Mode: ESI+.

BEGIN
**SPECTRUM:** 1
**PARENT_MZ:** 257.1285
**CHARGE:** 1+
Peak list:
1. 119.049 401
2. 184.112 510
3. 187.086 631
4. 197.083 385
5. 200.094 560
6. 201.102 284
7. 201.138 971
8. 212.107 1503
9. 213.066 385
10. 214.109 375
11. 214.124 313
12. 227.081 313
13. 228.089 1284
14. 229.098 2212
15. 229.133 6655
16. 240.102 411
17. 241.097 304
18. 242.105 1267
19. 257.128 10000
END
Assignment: Composition C15H17N2O2+; not identified further. (p = 1.00). RT = 437 s.
Annotated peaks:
- 257.128 = C15H17N2O2+ precursor
- 242.105 = C14H14N2O2+•
- 241.097 = C14H13N2O2+
- 240.102 = C15H14NO2+
- 229.133 = C14H17N2O+
- 228.089 = C13H12N2O2+•
- 227.081 = C13H11N2O2+
- 213.066 = C12H9N2O2+
- 212.107 = C14H14NO+
- 201.138 = C13H17N2+
- 201.102 = C12H13N2O+
- 187.086 = C11H11N2O+
- 184.112 = C13H14N+
- 119.049 = C8H7O+

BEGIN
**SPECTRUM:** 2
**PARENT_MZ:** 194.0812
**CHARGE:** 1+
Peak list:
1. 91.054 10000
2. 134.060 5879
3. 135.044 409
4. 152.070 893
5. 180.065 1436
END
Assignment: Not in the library, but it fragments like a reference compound (O=C(O)CCN1Cc2ccccc2C1=O) offset by -12.0000 = -C. Formula C10H11NO3, [M+H]+. The link is tentative. RT = 437 s.
Annotated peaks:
- 134.060 = C8H8NO+
- 91.054 = C7H7+

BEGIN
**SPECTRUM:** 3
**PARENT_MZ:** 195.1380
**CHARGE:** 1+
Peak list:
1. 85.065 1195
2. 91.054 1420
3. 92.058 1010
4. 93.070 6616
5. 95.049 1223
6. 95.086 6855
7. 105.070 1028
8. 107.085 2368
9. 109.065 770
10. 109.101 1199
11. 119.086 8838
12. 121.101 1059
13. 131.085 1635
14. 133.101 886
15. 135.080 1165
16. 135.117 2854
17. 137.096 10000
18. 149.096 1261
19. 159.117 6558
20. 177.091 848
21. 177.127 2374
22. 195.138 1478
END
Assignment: Composition C12H19O2+; not identified further. (p = 1.00). RT = 437 s.
Annotated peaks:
- 195.138 = C12H19O2+ precursor
- 177.127 = C12H17O+
- 159.117 = C12H15+
- 149.096 = C10H13O+
- 137.096 = C9H13O+
- 135.117 = C10H15+
- 135.080 = C9H11O+
- 133.101 = C10H13+
- 131.085 = C10H11+
- 119.086 = C9H11+
- 109.101 = C8H13+
- 109.065 = C7H9O+
- 107.085 = C8H11+
- 105.070 = C8H9+
- 95.086 = C7H11+
- 95.049 = C6H7O+
- 93.070 = C7H9+
- 91.054 = C7H7+
- 85.065 = C5H9O+

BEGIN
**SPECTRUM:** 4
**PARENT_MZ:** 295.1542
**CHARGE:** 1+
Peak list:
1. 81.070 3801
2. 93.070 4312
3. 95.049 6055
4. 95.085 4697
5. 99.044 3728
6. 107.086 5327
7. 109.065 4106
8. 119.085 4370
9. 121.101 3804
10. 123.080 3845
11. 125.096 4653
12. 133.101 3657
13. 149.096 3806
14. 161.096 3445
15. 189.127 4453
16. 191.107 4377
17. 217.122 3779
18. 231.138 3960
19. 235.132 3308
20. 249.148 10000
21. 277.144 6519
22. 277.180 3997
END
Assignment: C16H23O5+; most likely C16H22O5 as [M+H]+. No structure assigned. (p = 0.84). RT = 439 s.
Annotated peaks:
- 277.144 = C16H21O4+
- 249.148 = C15H21O3+
- 235.132 = C14H19O3+
- 231.138 = C15H19O2+
- 217.122 = C14H17O2+
- 191.107 = C12H15O2+
- 189.127 = C13H17O+
- 161.096 = C11H13O+
- 149.096 = C10H13O+
- 133.101 = C10H13+
- 125.096 = C8H13O+
- 123.080 = C8H11O+
- 119.085 = C9H11+
- 109.065 = C7H9O+
- 107.086 = C8H11+
- 99.044 = C5H7O2+
- 95.085 = C7H11+
- 95.049 = C6H7O+
- 93.070 = C7H9+
- 81.070 = C6H9+
Candidates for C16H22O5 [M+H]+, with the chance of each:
- CC1=C(C=O)OC2OC3(C)CCC4C(C)CCC1C24OO3, p=7%
- C=C1C(=O)OC2OC3(C)CCC4C(C)CCC1(C)C24OO3, p=5%
- CC1CCC2C(C)C(=O)OC3OC4(C)CCC1C32C(=O)O4, p=4%
- none of these, p=84%

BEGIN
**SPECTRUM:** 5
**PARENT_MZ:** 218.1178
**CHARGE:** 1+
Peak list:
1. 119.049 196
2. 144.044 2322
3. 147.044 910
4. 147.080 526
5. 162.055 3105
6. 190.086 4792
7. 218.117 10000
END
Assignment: Composition C13H16NO2+; not identified further. (p = 1.00). RT = 440 s.
Annotated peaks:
- 218.117 = C13H16NO2+ precursor
- 190.086 = C11H12NO2+
- 162.055 = C9H8NO2+
- 147.080 = C10H11O+
- 147.044 = C9H7O2+
- 144.044 = C9H6NO+
- 119.049 = C8H7O+

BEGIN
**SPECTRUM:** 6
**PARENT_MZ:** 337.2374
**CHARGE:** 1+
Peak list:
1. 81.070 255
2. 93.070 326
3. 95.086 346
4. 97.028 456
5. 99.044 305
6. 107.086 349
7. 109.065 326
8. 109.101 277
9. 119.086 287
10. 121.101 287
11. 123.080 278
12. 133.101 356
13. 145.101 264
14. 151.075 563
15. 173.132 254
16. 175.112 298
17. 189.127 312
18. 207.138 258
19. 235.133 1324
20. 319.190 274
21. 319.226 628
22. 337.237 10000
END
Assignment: Composition C20H33O4+; not identified further. (p = 0.98). RT = 445 s.
Annotated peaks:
- 337.237 = C20H33O4+ precursor
- 319.226 = C20H31O3+
- 235.133 = C14H19O3+
- 207.138 = C13H19O2+
- 189.127 = C13H17O+
- 175.112 = C12H15O+
- 173.132 = C13H17+
- 151.075 = C9H11O2+
- 145.101 = C11H13+
- 133.101 = C10H13+
- 123.080 = C8H11O+
- 119.086 = C9H11+
- 109.101 = C8H13+
- 109.065 = C7H9O+
- 107.086 = C8H11+
- 99.044 = C5H7O2+
- 97.028 = C5H5O2+
- 95.086 = C7H11+
- 93.070 = C7H9+
- 81.070 = C6H9+

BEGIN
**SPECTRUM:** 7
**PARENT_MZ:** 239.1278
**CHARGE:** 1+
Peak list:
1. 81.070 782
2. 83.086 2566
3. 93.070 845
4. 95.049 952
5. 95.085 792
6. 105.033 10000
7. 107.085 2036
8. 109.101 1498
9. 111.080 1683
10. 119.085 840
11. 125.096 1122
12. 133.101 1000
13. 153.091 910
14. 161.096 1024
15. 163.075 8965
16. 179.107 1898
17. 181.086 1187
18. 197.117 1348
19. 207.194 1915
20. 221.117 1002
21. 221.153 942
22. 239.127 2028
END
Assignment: C13H19O4+; most likely C13H18O4 as [M+H]+. No structure assigned. Likely class: Benzene and substituted derivatives. (p = 0.98). RT = 445 s.
Annotated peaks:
- 239.127 = C13H19O4+ precursor
- 221.117 = C13H17O3+
- 197.117 = C11H17O3+
- 181.086 = C10H13O3+
- 179.107 = C11H15O2+
- 163.075 = C10H11O2+
- 161.096 = C11H13O+
- 153.091 = C9H13O2+
- 133.101 = C10H13+
- 125.096 = C8H13O+
- 119.085 = C9H11+
- 111.080 = C7H11O+
- 109.101 = C8H13+
- 107.085 = C8H11+
- 105.033 = C7H5O+
- 95.085 = C7H11+
- 95.049 = C6H7O+
- 93.070 = C7H9+
- 83.086 = C6H11+
- 81.070 = C6H9+

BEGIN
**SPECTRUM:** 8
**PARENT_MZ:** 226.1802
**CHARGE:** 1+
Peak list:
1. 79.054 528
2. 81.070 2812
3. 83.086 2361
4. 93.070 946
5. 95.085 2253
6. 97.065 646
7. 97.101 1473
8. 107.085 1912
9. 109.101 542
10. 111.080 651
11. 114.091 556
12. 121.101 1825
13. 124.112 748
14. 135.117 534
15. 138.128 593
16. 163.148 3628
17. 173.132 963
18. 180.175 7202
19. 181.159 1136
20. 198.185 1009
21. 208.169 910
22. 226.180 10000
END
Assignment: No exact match. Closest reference: Brassylic acid, O=C(O)CCCCCCCCCCCC(=O)O ([M+H-H2O]+ 227.1642), shifted by -0.9840 (+HN -O). Ion formula C13H24NO2+. Likely change: O replaced by NH (such as acid to amide). Treat the relationship as a lead only. RT = 445 s.
Annotated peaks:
- 226.180 = C13H24NO2+ precursor
- 208.169 = C13H22NO+
- 181.159 = C12H21O+
- 180.175 = C12H22N+
- 173.132 = C13H17+
- 163.148 = C12H19+
- 138.128 = C9H16N+
- 135.117 = C10H15+
- 124.112 = C8H14N+
- 114.091 = C6H12NO+
- 111.080 = C7H11O+
- 109.101 = C8H13+
- 107.085 = C8H11+
- 97.101 = C7H13+
- 97.065 = C6H9O+
- 95.085 = C7H11+
- 93.070 = C7H9+
- 83.086 = C6H11+
- 81.070 = C6H9+
- 79.054 = C6H7+

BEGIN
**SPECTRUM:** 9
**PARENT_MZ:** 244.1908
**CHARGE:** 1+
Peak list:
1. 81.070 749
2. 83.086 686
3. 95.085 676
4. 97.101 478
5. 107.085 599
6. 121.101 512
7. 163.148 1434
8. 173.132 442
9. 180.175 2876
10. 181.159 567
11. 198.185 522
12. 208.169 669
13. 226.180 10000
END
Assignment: C13H26NO3+; most likely C13H25NO3 as [M+H]+. No structure assigned. Likely class: Fatty Acyls. (p = 0.99). RT = 445 s.
Annotated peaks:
- 226.180 = C13H24NO2+
- 208.169 = C13H22NO+
- 198.185 = C12H24NO+
- 181.159 = C12H21O+
- 180.175 = C12H22N+
- 173.132 = C13H17+
- 163.148 = C12H19+
- 107.085 = C8H11+
- 97.101 = C7H13+
- 95.085 = C7H11+
- 83.086 = C6H11+
- 81.070 = C6H9+
Candidates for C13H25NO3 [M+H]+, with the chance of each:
- 13-amino-13-oxotridecanoic acid, NC(=O)CCCCCCCCCCCC(=O)O (in silico), p=21%
- none of these, p=79%

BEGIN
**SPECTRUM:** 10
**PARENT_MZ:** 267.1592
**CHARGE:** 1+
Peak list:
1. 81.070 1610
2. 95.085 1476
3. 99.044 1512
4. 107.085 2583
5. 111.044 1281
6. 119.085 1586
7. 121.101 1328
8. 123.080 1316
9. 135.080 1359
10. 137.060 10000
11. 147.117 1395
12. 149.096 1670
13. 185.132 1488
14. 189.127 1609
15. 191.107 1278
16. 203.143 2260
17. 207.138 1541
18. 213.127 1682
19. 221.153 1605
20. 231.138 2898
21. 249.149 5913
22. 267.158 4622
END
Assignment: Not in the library, but it fragments like parthenolide (C=C1C(=O)OC2C1CCC(C)=CCCC1(C)OC21) offset by +18.0106 = +H2O. That gives C15H23O4+. The scaffold is a hypothesis. RT = 446 s.
Annotated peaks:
- 267.158 = C15H23O4+ precursor
- 249.149 = C15H21O3+
- 231.138 = C15H19O2+
- 221.153 = C14H21O2+
- 213.127 = C15H17O+
- 207.138 = C13H19O2+
- 203.143 = C14H19O+
- 191.107 = C12H15O2+
- 189.127 = C13H17O+
- 185.132 = C14H17+
- 149.096 = C10H13O+
- 147.117 = C11H15+
- 137.060 = C8H9O2+
- 135.080 = C9H11O+
- 123.080 = C8H11O+
- 119.085 = C9H11+
- 107.085 = C8H11+
- 95.085 = C7H11+
- 81.070 = C6H9+

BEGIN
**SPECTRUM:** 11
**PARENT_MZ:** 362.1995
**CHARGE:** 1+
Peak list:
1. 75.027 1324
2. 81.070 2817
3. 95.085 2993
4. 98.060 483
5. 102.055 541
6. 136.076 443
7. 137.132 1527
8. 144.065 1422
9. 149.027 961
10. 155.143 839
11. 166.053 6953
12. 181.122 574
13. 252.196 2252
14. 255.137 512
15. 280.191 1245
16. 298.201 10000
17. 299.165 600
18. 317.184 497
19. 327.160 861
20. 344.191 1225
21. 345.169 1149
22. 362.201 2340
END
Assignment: Best ion formula, uncertain: C17H32NO5S+. (p = 0.61). RT = 447 s.
Annotated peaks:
- 362.201 = C17H32NO5S+ precursor
- 298.201 = C16H28NO4+
- 280.191 = C16H26NO3+
- 252.196 = C15H26NO2+
- 181.122 = C11H17O2+
- 166.053 = C5H12NO3S+
- 155.143 = C10H19O+
- 149.027 = C5H9O3S+
- 144.065 = C6H10NO3+
- 137.132 = C10H17+
- 136.076 = C8H10NO+
- 102.055 = C4H8NO2+
- 98.060 = C5H8NO+
- 95.085 = C7H11+
- 81.070 = C6H9+
- 75.027 = C3H7S+

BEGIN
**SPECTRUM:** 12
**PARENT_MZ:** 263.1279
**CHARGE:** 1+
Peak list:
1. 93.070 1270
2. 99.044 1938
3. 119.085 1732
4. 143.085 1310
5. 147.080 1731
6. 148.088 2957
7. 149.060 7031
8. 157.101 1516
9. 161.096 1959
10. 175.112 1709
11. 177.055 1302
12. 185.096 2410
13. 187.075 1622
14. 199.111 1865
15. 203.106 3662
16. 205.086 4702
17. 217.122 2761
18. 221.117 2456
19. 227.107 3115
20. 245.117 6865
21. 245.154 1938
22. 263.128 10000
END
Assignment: Composition C15H19O4+; not identified further. (p = 1.00). RT = 448 s.
Annotated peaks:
- 263.128 = C15H19O4+ precursor
- 245.117 = C15H17O3+
- 227.107 = C15H15O2+
- 221.117 = C13H17O3+
- 217.122 = C14H17O2+
- 205.086 = C12H13O3+
- 203.106 = C13H15O2+
- 199.111 = C14H15O+
- 187.075 = C12H11O2+
- 185.096 = C13H13O+
- 177.055 = C10H9O3+
- 175.112 = C12H15O+
- 161.096 = C11H13O+
- 157.101 = C12H13+
- 149.060 = C9H9O2+
- 148.088 = C10H12O+•
- 147.080 = C10H11O+
- 143.085 = C11H11+
- 119.085 = C9H11+
- 99.044 = C5H7O2+
- 93.070 = C7H9+

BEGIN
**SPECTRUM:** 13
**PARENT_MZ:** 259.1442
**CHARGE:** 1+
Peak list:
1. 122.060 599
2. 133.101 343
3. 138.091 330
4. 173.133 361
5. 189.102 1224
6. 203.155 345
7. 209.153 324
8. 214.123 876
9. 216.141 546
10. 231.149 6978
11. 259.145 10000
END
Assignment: C15H19N2O2+; most likely C15H18N2O2 as [M+H]+. No structure assigned. (p = 0.88). RT = 448 s.
Annotated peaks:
- 259.145 = C15H19N2O2+ precursor
- 231.149 = C14H19N2O+
- 214.123 = C14H16NO+
- 203.155 = C13H19N2+
- 189.102 = C11H13N2O+
- 173.133 = C13H17+
- 138.091 = C8H12NO+
- 133.101 = C10H13+
- 122.060 = C7H8NO+

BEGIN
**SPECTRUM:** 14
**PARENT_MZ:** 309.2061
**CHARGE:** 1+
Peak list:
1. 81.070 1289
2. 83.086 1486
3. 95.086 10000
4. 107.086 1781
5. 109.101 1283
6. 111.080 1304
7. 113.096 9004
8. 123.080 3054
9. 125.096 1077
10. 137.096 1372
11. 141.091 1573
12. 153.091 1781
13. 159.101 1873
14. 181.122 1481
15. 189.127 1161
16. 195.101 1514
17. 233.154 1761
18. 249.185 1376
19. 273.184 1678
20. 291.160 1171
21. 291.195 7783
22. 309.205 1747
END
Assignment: Composition C18H29O4+; not identified further. (p = 0.98). RT = 452 s.
Annotated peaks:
- 309.205 = C18H29O4+ precursor
- 291.195 = C18H27O3+
- 273.184 = C18H25O2+
- 249.185 = C16H25O2+
- 233.154 = C15H21O2+
- 195.101 = C11H15O3+
- 189.127 = C13H17O+
- 181.122 = C11H17O2+
- 159.101 = C8H15O3+
- 153.091 = C9H13O2+
- 141.091 = C8H13O2+
- 137.096 = C9H13O+
- 125.096 = C8H13O+
- 123.080 = C8H11O+
- 113.096 = C7H13O+
- 111.080 = C7H11O+
- 109.101 = C8H13+
- 107.086 = C8H11+
- 95.086 = C7H11+
- 83.086 = C6H11+
- 81.070 = C6H9+

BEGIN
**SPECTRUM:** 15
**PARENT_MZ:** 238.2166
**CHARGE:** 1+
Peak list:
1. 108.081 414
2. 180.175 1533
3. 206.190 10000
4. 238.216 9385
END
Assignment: Composition C15H28NO+; not identified further. (p = 1.00). RT = 455 s.
Annotated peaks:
- 238.216 = C15H28NO+ precursor
- 206.190 = C14H24N+
- 180.175 = C12H22N+
- 108.081 = C7H10N+

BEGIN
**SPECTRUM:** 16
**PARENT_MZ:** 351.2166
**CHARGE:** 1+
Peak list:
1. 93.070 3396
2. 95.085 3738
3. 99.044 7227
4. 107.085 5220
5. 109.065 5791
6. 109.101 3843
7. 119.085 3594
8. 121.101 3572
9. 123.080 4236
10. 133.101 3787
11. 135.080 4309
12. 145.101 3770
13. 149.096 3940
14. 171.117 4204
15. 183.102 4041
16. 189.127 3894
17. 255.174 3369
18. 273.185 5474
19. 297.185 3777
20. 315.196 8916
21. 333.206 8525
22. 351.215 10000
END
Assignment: Composition C20H31O5+; not identified further. (p = 1.00). RT = 455 s.
Annotated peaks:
- 351.215 = C20H31O5+ precursor
- 333.206 = C20H29O4+
- 315.196 = C20H27O3+
- 297.185 = C20H25O2+
- 273.185 = C18H25O2+
- 255.174 = C18H23O+
- 189.127 = C13H17O+
- 183.102 = C10H15O3+
- 171.117 = C13H15+
- 149.096 = C10H13O+
- 145.101 = C11H13+
- 135.080 = C9H11O+
- 133.101 = C10H13+
- 123.080 = C8H11O+
- 119.085 = C9H11+
- 109.101 = C8H13+
- 109.065 = C7H9O+
- 107.085 = C8H11+
- 99.044 = C5H7O2+
- 95.085 = C7H11+
- 93.070 = C7H9+

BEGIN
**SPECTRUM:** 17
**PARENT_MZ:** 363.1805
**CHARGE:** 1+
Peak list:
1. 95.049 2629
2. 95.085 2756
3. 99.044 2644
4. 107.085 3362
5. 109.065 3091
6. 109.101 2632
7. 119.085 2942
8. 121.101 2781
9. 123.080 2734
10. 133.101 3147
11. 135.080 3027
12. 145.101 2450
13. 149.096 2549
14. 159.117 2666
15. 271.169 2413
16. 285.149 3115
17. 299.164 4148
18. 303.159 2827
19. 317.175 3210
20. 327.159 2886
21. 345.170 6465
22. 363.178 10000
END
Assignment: C20H27O6+; most likely C20H26O6 as [M+H]+. No structure assigned. (p = 0.92). RT = 457 s.
Annotated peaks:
- 363.178 = C20H27O6+ precursor
- 345.170 = C20H25O5+
- 327.159 = C20H23O4+
- 317.175 = C19H25O4+
- 303.159 = C18H23O4+
- 299.164 = C19H23O3+
- 285.149 = C18H21O3+
- 271.169 = C18H23O2+
- 159.117 = C12H15+
- 149.096 = C10H13O+
- 145.101 = C11H13+
- 135.080 = C9H11O+
- 133.101 = C10H13+
- 123.080 = C8H11O+
- 119.085 = C9H11+
- 109.101 = C8H13+
- 109.065 = C7H9O+
- 107.085 = C8H11+
- 99.044 = C5H7O2+
- 95.085 = C7H11+
- 95.049 = C6H7O+

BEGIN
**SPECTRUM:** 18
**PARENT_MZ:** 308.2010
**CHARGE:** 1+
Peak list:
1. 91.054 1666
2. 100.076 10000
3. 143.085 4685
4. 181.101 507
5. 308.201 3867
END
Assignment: Composition C21H26NO+; not identified further. (p = 1.00). RT = 457 s.
Annotated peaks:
- 308.201 = C21H26NO+ precursor
- 181.101 = C14H13+
- 143.085 = C11H11+
- 100.076 = C5H10NO+
- 91.054 = C7H7+
Candidates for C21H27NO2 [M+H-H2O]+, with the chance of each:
- CCC(=O)N(C)CC(C)C(O)(Cc1ccccc1)c1ccccc1, p=4%
- 3-methyl-4-morpholin-4-yl-1,2-diphenylbutan-2-ol, CC(CN1CCOCC1)C(O)(Cc1ccccc1)c1ccccc1, p=3%
- Norpropoxyphene, CCC(=O)OC(Cc1ccccc1)(c1ccccc1)C(C)CNC, p=3%
- none of these, p=90%

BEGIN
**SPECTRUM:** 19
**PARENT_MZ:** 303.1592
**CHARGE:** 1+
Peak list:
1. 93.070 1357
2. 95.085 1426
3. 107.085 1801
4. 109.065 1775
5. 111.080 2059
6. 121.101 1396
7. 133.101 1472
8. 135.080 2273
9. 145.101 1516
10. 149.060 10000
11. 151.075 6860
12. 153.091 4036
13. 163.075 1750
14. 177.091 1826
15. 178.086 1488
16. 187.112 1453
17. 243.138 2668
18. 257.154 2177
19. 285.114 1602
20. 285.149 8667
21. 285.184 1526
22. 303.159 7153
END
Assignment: Composition C18H23O4+; not identified further. (p = 1.00). RT = 459 s.
Annotated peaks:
- 303.159 = C18H23O4+ precursor
- 285.149 = C18H21O3+
- 257.154 = C17H21O2+
- 243.138 = C16H19O2+
- 187.112 = C13H15O+
- 177.091 = C11H13O2+
- 163.075 = C10H11O2+
- 153.091 = C9H13O2+
- 151.075 = C9H11O2+
- 149.060 = C9H9O2+
- 145.101 = C11H13+
- 135.080 = C9H11O+
- 133.101 = C10H13+
- 111.080 = C7H11O+
- 109.065 = C7H9O+
- 107.085 = C8H11+
- 95.085 = C7H11+
- 93.070 = C7H9+

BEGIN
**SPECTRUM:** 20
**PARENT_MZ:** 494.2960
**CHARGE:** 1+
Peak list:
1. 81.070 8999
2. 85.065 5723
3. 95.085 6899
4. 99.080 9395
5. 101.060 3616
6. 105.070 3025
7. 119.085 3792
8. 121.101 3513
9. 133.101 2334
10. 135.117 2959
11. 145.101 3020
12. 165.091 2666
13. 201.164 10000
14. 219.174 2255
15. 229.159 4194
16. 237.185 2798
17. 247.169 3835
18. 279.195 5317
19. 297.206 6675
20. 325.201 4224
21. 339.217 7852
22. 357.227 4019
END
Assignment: C23H44NO10+; most likely C23H40O10 as [M+NH4]+. No structure assigned. (p = 0.93). RT = 459 s.
Annotated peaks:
- 357.227 = C19H33O6+
- 297.206 = C17H29O4+
- 247.169 = C16H23O2+
- 237.185 = C15H25O2+
- 229.159 = C16H21O+
- 219.174 = C15H23O+
- 201.164 = C15H21+
- 165.091 = C10H13O2+
- 145.101 = C11H13+
- 135.117 = C10H15+
- 133.101 = C10H13+
- 119.085 = C9H11+
- 105.070 = C8H9+
- 101.060 = C5H9O2+
- 99.080 = C6H11O+
- 95.085 = C7H11+
- 85.065 = C5H9O+
- 81.070 = C6H9+

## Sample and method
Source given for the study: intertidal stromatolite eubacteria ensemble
MS platform: Q Exactive
Sample metadata: extract: methanol (100%); material: pool water (dissolved organic matter); site: S3; method: C18 reverse phase, positive ESI, Q Exactive; setting: stromatolite barrage pool
Title: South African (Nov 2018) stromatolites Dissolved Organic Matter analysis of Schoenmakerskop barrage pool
